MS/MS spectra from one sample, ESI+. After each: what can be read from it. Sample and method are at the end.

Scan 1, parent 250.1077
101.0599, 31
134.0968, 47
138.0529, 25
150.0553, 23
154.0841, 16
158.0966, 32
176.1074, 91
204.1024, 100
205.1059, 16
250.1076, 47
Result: Fragments: 204.1024 C12H14NO2+, 176.1074 C11H14NO+, 134.0968 C9H12N+. Ion formula C13H16NO4+; adduct and structure open. Elutes at 1.3 min.

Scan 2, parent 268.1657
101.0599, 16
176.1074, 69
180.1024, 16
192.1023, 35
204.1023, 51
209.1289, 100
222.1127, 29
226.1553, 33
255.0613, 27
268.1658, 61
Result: Fragment formulas: 209.1289 C11H17N2O2+, 176.1074 C11H14NO+. Ion formula C13H22N3O3+; adduct and structure open. Elutes at 1.3 min.

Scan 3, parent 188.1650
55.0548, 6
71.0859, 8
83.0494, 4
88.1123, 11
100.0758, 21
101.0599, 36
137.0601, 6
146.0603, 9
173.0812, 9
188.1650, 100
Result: Fragments: 101.0599 C5H9O2+, 100.0758 C5H10NO+, 88.1123 C5H14N+, 83.0494 C5H7O+, 71.0859 C5H11+, 55.0548 C4H7+. Ion C10H22NO2+, likely [M+H]+ of C10H21NO2; structure open. Elutes at 1.3 min.

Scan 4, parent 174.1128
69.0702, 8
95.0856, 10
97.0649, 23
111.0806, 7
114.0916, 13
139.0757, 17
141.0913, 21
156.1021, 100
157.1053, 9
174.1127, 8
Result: Fragment formulas: 156.1021 C8H14NO2+, 139.0757 C8H11O2+, 114.0916 C6H12NO+, 97.0649 C6H9O+, 95.0856 C7H11+, 69.0702 C5H9+. Ion formula C8H16NO3+; adduct and structure open. Elutes at 1.3 min.

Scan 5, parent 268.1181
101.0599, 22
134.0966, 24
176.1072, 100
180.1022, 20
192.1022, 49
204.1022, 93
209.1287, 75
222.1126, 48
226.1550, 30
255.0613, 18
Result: Fragments: 222.1126 C12H16NO3+, 204.1022 C12H14NO2+, 192.1022 C11H14NO2+, 176.1072 C11H14NO+. Ion formula C13H18NO5+; adduct and structure open. Elutes at 1.3 min.

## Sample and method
Organism: Homo sapiens
MS platform: Q Exactive
Study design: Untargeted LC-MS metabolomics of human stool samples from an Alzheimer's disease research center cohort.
Material: stool
Study: U19 Stanford ADRC Samples
Keywords: metabolomics, stool samples
